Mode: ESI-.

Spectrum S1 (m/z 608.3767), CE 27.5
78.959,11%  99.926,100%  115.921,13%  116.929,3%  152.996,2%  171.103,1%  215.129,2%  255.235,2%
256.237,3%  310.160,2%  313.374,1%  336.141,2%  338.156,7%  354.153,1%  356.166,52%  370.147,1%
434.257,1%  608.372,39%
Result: Unassigned.

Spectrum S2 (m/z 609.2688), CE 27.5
59.014,1%  78.959,17%[O3P-]  96.969,3%[H2O4P-]  113.097,14%[C7H13O-]  152.996,48%[C3H6O5P-]  167.108,2%  179.108,1%  195.139,2%
223.001,6%[C6H8O7P-]  241.012,17%[C6H10O8P-]  249.222,4%[C17H29O-]  293.212,70%[C18H29O3-]  295.133,1%  315.050,2%  503.702,2%  609.269,100%[precursor]
Result: Composition C27H46O13P-; not identified further.

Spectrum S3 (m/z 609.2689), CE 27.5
59.014,9%[C2H3O2-]  61.988,1%  78.959,27%[O3P-]  96.970,7%[H2O4P-]  109.066,1%  113.097,16%[C7H13O-]  152.996,46%[C3H6O5P-]  167.108,4%[C10H15O2-]
179.108,3%[C11H15O2-]  195.139,3%[C12H19O2-]  223.001,1%  241.012,33%[C6H10O8P-]  249.223,2%  293.213,81%[C18H29O3-]  315.048,7%[C9H16O10P-]  429.210,1%
447.218,1%  609.269,100%[precursor]
Result: Composition C27H46O13P-; not identified further. Likely class: Glycerophospholipids.

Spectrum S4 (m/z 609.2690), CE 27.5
57.034,1%  72.028,1%  78.959,22%[O3P-]  96.969,4%[H2O4P-]  109.066,1%  113.097,17%[C7H13O-]  139.113,2%  152.996,54%[C3H6O5P-]
167.108,4%[C10H15O2-]  171.006,1%  179.108,4%[C11H15O2-]  195.140,3%  223.001,8%[C6H8O7P-]  241.012,23%[C6H10O8P-]  249.223,2%  293.213,83%[C18H29O3-]
315.049,3%  609.269,100%[precursor]
Result: Composition C27H46O13P-; not identified further.

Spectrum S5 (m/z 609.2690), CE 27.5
59.014,5%[C2H3O2-]  72.993,2%  78.959,24%[O3P-]  96.960,1%  96.970,5%[H2O4P-]  152.996,45%[C3H6O5P-]  171.005,1%  183.102,3%[C10H15O3-]
195.139,2%[C12H19O2-]  205.051,2%[C11H9O4-]  223.002,3%[C6H8O7P-]  235.171,15%[C15H23O2-]  241.012,25%[C6H10O8P-]  275.202,16%[C18H27O2-]  293.213,16%[C18H29O3-]  315.049,5%[C9H16O10P-]
521.242,4%  609.269,100%[precursor]
Result: Composition C27H46O13P-; not identified further.

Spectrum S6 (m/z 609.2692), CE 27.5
78.959,24%[O3P-]  96.970,8%[H2O4P-]  125.097,4%[C8H13O-]  152.996,44%[C3H6O5P-]  185.119,11%[C10H17O3-]  197.119,2%  240.989,1%  241.012,26%[C6H10O8P-]
293.213,85%[C18H29O3-]  315.049,4%[C9H16O10P-]  429.207,1%  609.269,100%[precursor]
Result: Composition C27H46O13P-; not identified further. Likely class: Glycerophospholipids.

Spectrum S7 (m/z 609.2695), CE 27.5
61.988,3%  70.959,1%  78.959,23%[O3P-]  96.970,6%[H2O4P-]  146.885,1%  152.996,43%[C3H6O5P-]  195.139,14%[C12H19O2-]  196.147,1%
223.135,7%[C13H19O3-]  240.989,2%  241.012,32%[C6H10O8P-]  259.022,2%  275.203,7%  275.853,1%  293.212,25%[C18H29O3-]  315.049,5%[C9H16O10P-]
429.207,1%  609.269,100%[precursor]
Result: Composition C27H46O13P-; not identified further.

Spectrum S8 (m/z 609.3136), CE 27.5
59.014,21%[C2H3O2-]  71.014,14%[C3H3O2-]  73.029,3%[C3H5O2-]  75.009,3%[C2H3O3-]  85.030,4%[C4H5O2-]  87.009,3%[C3H3O3-]  89.024,12%[C3H5O3-]  101.024,15%[C4H5O3-]
113.024,8%[C5H5O3-]  119.035,4%[C4H7O4-]  161.046,4%[C6H9O5-]  205.051,3%[C11H9O4-]  267.197,7%[C16H27O3-]  269.212,11%[C16H29O3-]  285.207,7%[C16H29O4-]  429.250,7%[C22H37O8-]
447.261,7%[C22H39O9-]  609.315,100%[precursor]
Result: Likely formula C28H50O14 ([M-H]-, ion C28H49O14-).

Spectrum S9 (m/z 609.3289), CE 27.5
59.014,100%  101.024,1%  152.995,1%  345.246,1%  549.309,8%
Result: Not annotated.

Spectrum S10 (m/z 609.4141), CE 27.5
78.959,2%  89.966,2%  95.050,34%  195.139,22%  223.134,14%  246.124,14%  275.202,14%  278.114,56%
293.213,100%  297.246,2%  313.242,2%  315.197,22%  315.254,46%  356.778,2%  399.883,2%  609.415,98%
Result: Unknown.

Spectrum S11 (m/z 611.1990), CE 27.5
164.048,14%[C9H8O3-•]  165.019,18%[C8H5O4-]  179.071,7%[C10H11O3-]  180.043,48%[C9H8O4-•]  195.066,100%[C10H11O4-]  205.051,20%[C11H9O4-]  206.058,32%[C11H10O4-•]  208.038,22%[C10H8O5-•]
210.053,16%[C10H10O5-•]  221.082,36%[C12H13O4-]  223.061,52%[C11H11O5-]  225.077,34%[C11H13O5-]  250.049,14%[C12H10O6-•]  265.072,43%[C13H13O6-]  325.093,9%[C15H17O8-]  449.145,44%[C22H25O10-]
491.156,32%[C24H27O11-]  551.177,33%[C26H31O13- loss of C2H4O2]
Result: Composition C28H35O15-; not identified further.

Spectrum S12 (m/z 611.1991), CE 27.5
59.014,21%[C2H3O2-]  149.024,21%[C8H5O3-]  164.048,38%[C9H8O3-•]  177.019,89%[C9H5O4-]  190.027,82%[C10H6O4-•]  192.043,39%[C10H8O4-•]  205.051,88%[C11H9O4-]  206.058,22%[C11H10O4-•]
208.038,10%[C10H8O5-•]  221.082,32%[C12H13O4-]  223.061,55%[C11H11O5-]  250.049,10%  265.072,50%[C13H13O6-]  295.083,9%[C14H15O7-]  325.093,15%[C15H17O8-]  385.113,14%[C17H21O10-]
593.189,100%[C28H33O14- loss of H2O]  611.199,72%[precursor]
Result: Likely formula C28H36O15 ([M-H]-, ion C28H35O15-).
Possible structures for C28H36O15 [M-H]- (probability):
  COc1cc(C=CC(=O)OCC2OC(OC3OC=CC4(O)C(O)CC(C)(OC(C)=O)C34)C(O)C(O)C2O)cc(OC)c1O, p=30%
  COC(=O)C1=COC(OC2OC(COC(=O)C=Cc3cc(OC)c(O)c(OC)c3)C(O)C(O)C2O)C2C1C(O)CC2(C)O (in silico), p=3%
  COc1cc(C=CC(=O)OCC2OC(OCC(O)C(O)c3cc(OC)c(O)c(OC)c3)C(O)C(O)C2O)cc(OC)c1O (in silico), p=3%
  other, p=64%

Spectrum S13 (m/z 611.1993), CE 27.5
59.014,10%[C2H3O2-]  113.024,10%[C5H5O3-]  164.048,26%[C9H8O3-•]  165.019,23%[C8H5O4-]  173.045,11%[C7H9O5-]  180.043,64%[C9H8O4-•]  190.027,16%[C10H6O4-•]  191.056,21%[C7H11O6-]
195.066,100%[C10H11O4-]  205.051,31%[C11H9O4-]  206.058,13%[C11H10O4-•]  208.038,46%[C10H8O5-•]  210.053,16%[C10H10O5-•]  223.061,69%[C11H11O5-]  225.077,30%[C11H13O5-]  265.072,13%[C13H13O6-]
449.146,77%[C22H25O10-]  611.205,32%[precursor]
Result: Likely formula C28H36O15 ([M-H]-, ion C28H35O15-).

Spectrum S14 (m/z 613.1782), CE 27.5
59.014,2%  71.013,5%[C3H3O2-]  85.029,3%  93.034,20%[C6H5O-]  111.045,3%  115.040,6%[C5H7O3-]  135.045,33%[C8H7O2-]  137.024,3%
155.035,5%[C7H7O4-]  161.024,45%[C9H5O3-]  173.045,77%[C7H9O5-]  179.035,85%[C9H7O4-]  191.056,100%[C7H11O6-]  353.089,16%[C16H17O9-]  421.115,16%[C20H21O10-]  439.126,12%[C20H23O11-]
515.138,3%  613.178,70%[precursor]
Result: Likely formula C27H34O16 ([M-H]-, ion C27H33O16-).

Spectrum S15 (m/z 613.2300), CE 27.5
68.998,3%[C3HO2-]  138.032,7%[C7H6O3-•]  153.019,3%[C7H5O4-]  153.056,23%[C8H9O3-]  176.011,11%  191.035,15%[C10H7O4-]  192.043,7%[C10H8O4-•]  193.015,15%[C9H5O5-]
193.050,14%[C10H9O4-]  207.066,39%[C11H11O4-]  208.038,38%[C10H8O5-•]  223.061,39%[C11H11O5-]  329.104,3%[C18H17O6-]  341.103,9%[C19H17O6-]  344.126,14%[C19H20O6-•]  356.128,6%[C20H20O6-•]
359.151,14%[C20H23O6-]  613.230,100%[precursor]
Result: Likely formula C32H38O12 ([M-H]-, ion C32H37O12-).

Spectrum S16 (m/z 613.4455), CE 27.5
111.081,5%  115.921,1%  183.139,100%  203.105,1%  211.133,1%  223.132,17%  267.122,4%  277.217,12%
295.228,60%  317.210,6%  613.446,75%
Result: No annotation.

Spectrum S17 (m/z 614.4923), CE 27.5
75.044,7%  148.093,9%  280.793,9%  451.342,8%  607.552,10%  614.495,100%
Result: Unknown.

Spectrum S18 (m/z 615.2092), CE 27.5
59.014,17%[C2H3O2-]  87.009,8%[C3H3O3-]  134.037,70%[C8H6O2-•]  149.061,34%[C9H9O2-]  150.032,18%[C8H6O3-•]  151.040,7%[C8H7O3-]  165.055,20%[C9H9O3-]  166.027,10%
178.027,80%[C9H6O4-•]  180.043,8%  181.051,20%[C9H9O4-]  192.043,7%  193.051,100%[C10H9O4-]  195.066,7%[C10H11O4-]  207.066,11%[C11H11O4-]  555.280,14%
597.200,9%[C31H33O12- loss of H2O]  615.208,64%[precursor]
Result: Likely formula C31H36O13 ([M-H]-, ion C31H35O13-).

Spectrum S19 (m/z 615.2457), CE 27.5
163.040,4%  165.019,65%[C8H5O4-]  177.056,7%[C10H9O3-]  179.035,27%[C9H7O4-]  180.043,100%[C9H8O4-•]  190.064,14%[C11H10O3-•]  193.051,9%[C10H9O4-]  194.059,16%[C10H10O4-•]
195.066,92%[C10H11O4-]  205.087,14%[C12H13O3-]  208.074,22%[C11H12O4-•]  210.053,21%[C10H10O5-•]  222.090,8%  225.077,38%[C11H13O5-]  345.135,7%[C19H21O6-]  359.151,44%[C20H23O6-]
567.224,61%[C31H35O10- loss of CH4O2]  615.246,65%[precursor]
Result: Likely formula C32H40O12 ([M-H]-, ion C32H39O12-).
Possible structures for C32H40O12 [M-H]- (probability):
  COc1cc(C(O)C(CO)Oc2c(OC)cc(C3Oc4c(OC)cc(CCCO)cc4C3CO)cc2OC)cc(OC)c1O (in silico), p=14%
  other, p=86%

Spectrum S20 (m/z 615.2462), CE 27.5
134.037,18%[C8H6O2-•]  150.032,14%[C8H6O3-•]  165.019,50%[C8H5O4-]  165.056,15%[C9H9O3-]  179.035,30%[C9H7O4-]  180.043,100%[C9H8O4-•]  193.051,20%[C10H9O4-]  195.066,97%[C10H11O4-]
210.053,19%[C10H10O5-•]  225.077,44%[C11H13O5-]  328.131,14%[C19H20O5-•]  341.104,12%[C19H17O6-]  344.127,15%[C19H20O6-•]  359.149,14%[C20H23O6-]  371.150,14%[C21H23O6-]  537.172,11%
567.224,58%[C31H35O10- loss of CH4O2]  615.247,61%[precursor]
Result: Likely formula C32H40O12 ([M-H]-, ion C32H39O12-).
Possible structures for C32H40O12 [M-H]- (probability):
  COc1cc(C(O)C(CO)Oc2c(OC)cc(C3Oc4c(OC)cc(CCCO)cc4C3CO)cc2OC)cc(OC)c1O (in silico), p=14%
  other, p=86%

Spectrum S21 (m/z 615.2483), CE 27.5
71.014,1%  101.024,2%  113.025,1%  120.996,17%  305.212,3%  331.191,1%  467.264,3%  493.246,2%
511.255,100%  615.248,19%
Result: No confident match or formula.

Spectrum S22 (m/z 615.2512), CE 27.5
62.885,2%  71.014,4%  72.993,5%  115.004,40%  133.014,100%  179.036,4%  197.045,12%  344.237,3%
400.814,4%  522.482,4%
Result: Unknown.

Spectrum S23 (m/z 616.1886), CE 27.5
59.014,20%[C2H3O2-]  71.014,20%[C3H3O2-]  73.029,7%[C3H5O2-]  89.024,27%[C3H5O3-]  99.009,17%[C4H3O3-]  101.024,7%[C4H5O3-]  125.024,7%[C6H5O3-]  130.066,7%[C9H8N-]
144.046,4%[C9H6NO-]  146.061,30%[C9H8NO-]  156.082,4%[C11H10N-]  174.092,10%[C11H12NO-]  188.072,16%[C11H10NO2-]  190.051,5%[C10H8NO3-]  200.072,11%[C12H10NO2-]  218.083,6%[C12H12NO3-]
572.199,15%[C25H34NO14- loss of CO2]  616.189,100%[precursor]
Result: Composition C26H34NO16-; not identified further.

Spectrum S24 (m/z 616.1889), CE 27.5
59.014,20%[C2H3O2-]  71.014,16%[C3H3O2-]  73.029,5%[C3H5O2-]  85.029,4%[C4H5O2-]  89.024,26%[C3H5O3-]  99.009,17%[C4H3O3-]  101.024,6%[C4H5O3-]  125.025,8%[C6H5O3-]
130.066,5%[C9H8N-]  144.045,4%[C9H6NO-]  146.061,26%[C9H8NO-]  174.092,7%[C11H12NO-]  188.072,13%[C11H10NO2-]  200.072,10%[C12H10NO2-]  218.082,4%[C12H12NO3-]  440.156,5%[C20H26NO10-]
572.200,14%[C25H34NO14- loss of CO2]  616.189,100%[precursor]
Result: Likely formula C26H35NO16 ([M-H]-, ion C26H34NO16-).

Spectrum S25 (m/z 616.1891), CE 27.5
59.014,19%[C2H3O2-]  71.014,18%[C3H3O2-]  73.029,6%[C3H5O2-]  89.024,24%[C3H5O3-]  99.009,13%[C4H3O3-]  101.024,4%[C4H5O3-]  125.024,5%[C6H5O3-]  130.066,2%[C9H8N-]
144.046,5%[C9H6NO-]  146.061,21%[C9H8NO-]  174.093,8%[C11H12NO-]  188.072,12%[C11H10NO2-]  190.051,4%[C10H8NO3-]  200.072,7%[C12H10NO2-]  218.082,5%[C12H12NO3-]  254.082,5%[C15H12NO3-]
572.198,15%[C25H34NO14- loss of CO2]  616.189,100%[precursor]
Result: Likely formula C26H35NO16 ([M-H]-, ion C26H34NO16-).

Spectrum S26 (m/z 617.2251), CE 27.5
174.032,19%[C10H6O3-•]  202.027,16%[C11H6O4-•]  217.050,11%[C12H9O4-]  267.067,4%[C16H11O4-]  279.103,4%[C18H15O3-]  282.088,6%  293.046,17%[C17H9O5-]  294.090,25%[C18H14O4-•]
305.046,5%  308.070,36%[C18H12O5-•]  320.070,9%[C19H12O5-•]  323.057,4%[C18H11O6-]  323.093,48%[C19H15O5-]  338.080,6%  353.104,32%[C20H17O6-]  587.215,79%[C30H35O12- loss of CH2O]
599.213,54%[C31H35O12- loss of H2O]  617.225,100%[precursor]
Result: Likely formula C31H38O13 ([M-H]-, ion C31H37O13-).

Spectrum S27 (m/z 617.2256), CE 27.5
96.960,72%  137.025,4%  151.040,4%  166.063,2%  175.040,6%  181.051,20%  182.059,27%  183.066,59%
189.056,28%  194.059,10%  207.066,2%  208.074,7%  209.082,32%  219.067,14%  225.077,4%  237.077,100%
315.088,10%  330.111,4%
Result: Unassigned.

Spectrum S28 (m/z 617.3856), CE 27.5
133.029,1%[C8H5O2-]  134.037,1%  135.045,1%[C8H7O2-]  161.024,14%[C9H5O3-]  178.027,1%  179.035,2%[C9H7O4-]  617.386,100%[precursor]
Result: Likely formula C39H54O6 ([M-H]-, ion C39H53O6-). Likely class: Prenol lipids.
Possible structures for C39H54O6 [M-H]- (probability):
  3-O-Caffeoyloleanolic acid, CC1(C)CCC2(C(=O)O)CCC3(C)C(=CCC4C5(C)CCC(OC(=O)C=Cc6ccc(O)c(O)c6)C(C)(C)C5CCC43C)C2C1, p=13%
  3beta-O-cis-caffeoylbetulinic acid, C=C(C)C1CCC2(C(=O)O)CCC3(C)C(CCC4C5(C)CCC(OC(=O)C=Cc6ccc(O)c(O)c6)C(C)(C)C5CCC43C)C12, p=7%
  C=C(C)C1CCC2(C)CCC3(C)C(CCC4(O)C5(C)CCC(OC(=O)C=Cc6ccc(O)c(O)c6)C(C)(C)C5CC(=O)C34C)C12, p=5%
  other, p=75%

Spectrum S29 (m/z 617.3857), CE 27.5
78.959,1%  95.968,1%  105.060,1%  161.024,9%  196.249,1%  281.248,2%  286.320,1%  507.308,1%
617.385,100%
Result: Not annotated.

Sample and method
Species named by the depositors: Coptis chinensis
MS platform: Q Exactive
Study: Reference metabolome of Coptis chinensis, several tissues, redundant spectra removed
